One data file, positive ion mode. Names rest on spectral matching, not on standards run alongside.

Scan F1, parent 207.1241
69.087   4
73.065   21 (C4H9O+)
76.093   4
80.948   7
83.061   45 (C4H7N2+)
84.045   9 (C4H6NO+)
95.086   9 (C7H11+)
107.060   6 (C6H7N2+)
115.964   82
116.972   20
124.087   40 (C6H10N3+)
133.975   18
148.087   35 (C8H10N3+)
149.005   5
156.990   22
165.113   100 (C8H13N4+)
166.097   27 (C8H12N3O+)
184.001   8
190.097   10 (C10H12N3O+)
207.124   55 (C10H15N4O+ precursor)
ID: Composition C10H15N4O+; not identified further. Retention 8.9 min.

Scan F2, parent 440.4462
57.071   16 (C4H9+)
58.066   3 (C3H8N+)
62.061   4 (C2H8NO+)
69.070   2
70.982   2
71.086   10 (C5H11+)
85.102   4 (C6H13+)
95.086   5 (C7H11+)
226.253   56 (C15H32N+)
241.216   42 (C15H29O2+)
244.263   16 (C15H34NO+)
440.446   100 (C28H58NO2+ precursor)
ID: Likely formula C28H57NO2 ([M+H]+, ion C28H58NO2+). Class: Fatty Acyls. Retention 9.1 min.

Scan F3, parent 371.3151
55.055   31 (C4H7+)
57.071   33 (C4H9+ from *CCCC)
59.050   5
71.086   34 (C5H11+)
83.050   22 (C5H7O+)
101.060   98 (C5H9O2+)
111.044   66 (C6H7O2+)
129.055   93 (C6H9O3+)
147.065   100 (C6H11O4+)
ID: Di(2-ethylhexyl) adipate, C22H42O4, [M+H]+, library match (level 2). SMILES CCCCC(CC)COC(=O)CCCCC(=O)OCC(CC)CCCC. Class: Fatty Acyls. Retention 9.1 min.

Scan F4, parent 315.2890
57.070   43 (C4H9+)
71.086   52 (C5H11+)
73.029   100 (C3H5O2+)
88.907   5
91.039   49 (C3H7O3+)
95.086   4 (C7H11+)
130.002   4
251.715   5
252.975   5
ID: Likely formula C19H38O3 ([M+H]+, ion C19H39O3+). Retention 9.1 min.
Possible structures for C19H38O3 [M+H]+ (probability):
- 0.21 hexadecyl 3-hydroxypropanoate, CCCCCCCCCCCCCCCCOC(=O)CCO
- 0.06 hexadecyl 2-hydroxypropanoate, CCCCCCCCCCCCCCCCOC(=O)C(C)O
- 0.73 not listed

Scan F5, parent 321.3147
55.055   33 (C4H7+)
57.071   17 (C4H9+)
67.055   23 (C5H7+)
69.070   51 (C5H9+)
71.086   9 (C5H11+)
79.055   7 (C6H7+)
81.070   36 (C6H9+)
83.086   37 (C6H11+)
85.065   2 (C5H9O+)
85.102   5 (C6H13+)
93.070   10 (C7H9+)
95.086   34 (C7H11+)
97.065   5 (C6H9O+)
97.101   28 (C7H13+)
107.086   7 (C8H11+)
109.101   18 (C8H13+)
111.081   3 (C7H11O+)
111.117   11 (C8H15+)
121.101   9 (C9H13+)
123.117   8 (C9H15+)
125.132   3 (C9H17+)
135.117   10 (C10H15+)
137.133   4 (C10H17+)
149.132   7 (C11H17+)
163.148   3 (C12H19+)
177.164   2
303.304   19 (C22H39+)
321.314   100 (C22H41O+ precursor)
ID: Composition C22H41O+; not identified further. Class: Fatty Acyls. Retention 9.2 min.

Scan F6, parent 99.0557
54.035   2 (C3H4N+)
56.050   43 (C3H6N+)
57.045   10 (C2H5N2+)
58.029   13 (C2H4NO+)
58.066   16
71.061   3 (C3H7N2+)
72.045   12 (C3H6NO+)
81.045   11 (C4H5N2+)
82.029   2
82.066   38
99.056   100 (C4H7N2O+ precursor)
ID: Composition C4H7N2O+; not identified further. Retention 9.2 min.

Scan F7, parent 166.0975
83.061   6 (C4H7N2+)
84.045   8 (C4H6NO+)
107.060   3
120.081   11
124.087   100 (C6H10N3+)
125.071   7 (C6H9N2O+)
125.082   15
142.967   5
148.087   3
149.071   4 (C8H9N2O+)
149.082   3
166.097   39 (C8H12N3O+ precursor)
ID: Likely formula C8H11N3O ([M+H]+, ion C8H12N3O+). Retention 9.2 min.
Possible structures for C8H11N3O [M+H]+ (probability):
- 0.09 N-(2,5-dimethylpyrimidin-4-yl)acetamide, CC(=O)Nc1nc(C)ncc1C (in silico)
- 0.04 CC(=O)Nc1cnc(C)nc1C (in silico)
- 0.04 CC(=O)Nc1nc(C)cnc1C (in silico)
- 0.83 not listed

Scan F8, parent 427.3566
55.055   23 (C4H7+)
55.931   2
57.070   10 (C4H9+)
69.070   24 (C5H9+)
71.086   4 (C5H11+)
81.070   15 (C6H9+)
83.086   53 (C6H11+)
93.070   3 (C7H9+)
95.085   7 (C7H11+)
97.102   5 (C7H13+)
107.086   3 (C8H11+)
119.086   2 (C9H11+)
125.058   2
133.101   3 (C10H13+)
351.391   2
427.357   100 (C29H47O2+ precursor)
ID: Composition C29H47O2+; not identified further. Class: Steroids and steroid derivatives. Retention 9.2 min.

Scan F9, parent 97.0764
54.035   1 (C3H4N+)
56.050   20 (C3H6N+)
57.058   1
68.050   1 (C4H6N+)
69.045   2 (C3H5N2+)
70.066   11 (C4H8N+)
80.050   3 (C5H6N+)
82.053   2
97.076   100 (C5H9N2+ precursor)
ID: Composition C5H9N2+; not identified further. Retention 9.2 min.

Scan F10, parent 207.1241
66.034   7 (C4H4N+)
73.065   19 (C4H9O+)
80.948   6
83.061   45 (C4H7N2+)
84.044   4
107.061   5 (C6H7N2+)
115.964   95
116.972   20
124.087   51 (C6H10N3+)
133.974   20
148.087   57 (C8H10N3+)
149.071   4 (C8H9N2O+)
156.991   23
165.113   100 (C8H13N4+)
165.990   5
166.097   26 (C8H12N3O+)
184.002   11
190.097   4
207.124   57 (C10H15N4O+ precursor)
ID: Composition C10H15N4O+; not identified further. Retention 9.3 min.

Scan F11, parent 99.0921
54.035   7 (C3H4N+)
55.055   3
56.050   100 (C3H6N+)
57.045   25 (C2H5N2+)
58.029   30
58.066   33 (C3H8N+)
70.066   7 (C4H8N+)
71.061   12 (C3H7N2+)
72.045   32
81.045   31
82.029   4
82.066   99 (C5H8N+)
99.092   59 (C5H11N2+ precursor)
ID: Composition C5H11N2+; not identified further. Retention 9.4 min.

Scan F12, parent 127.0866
56.050   8 (C3H6N+)
58.066   13 (C3H8N+)
59.061   91 (C2H7N2+)
68.050   36 (C4H6N+)
69.034   18 (C4H5O+)
81.045   91 (C4H5N2+)
81.071   9
84.045   36 (C4H6NO+)
84.081   17 (C5H10N+)
85.076   49 (C4H9N2+)
86.035   10
86.060   21 (C4H8NO+)
87.068   10
97.076   34 (C5H9N2+)
99.056   11 (C4H7N2O+)
109.076   63 (C6H9N2+)
110.024   59
110.079   15
127.087   100 (C6H11N2O+ precursor)
ID: Composition C6H11N2O+; not identified further. Retention 9.4 min.

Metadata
Instrument: Q Exactive Plus
Sample: state: TN; method: C18 reverse phase, positive mode, Q Exactive Plus; material: backyard soil; setting: city: Knoxville; extract: methanol/dichloromethane/ethyl acetate/acetonitrile 1:1:1:1
Dataset: Universtiy of Oklahoma USA soils 2019
Tags: soil, citizen science
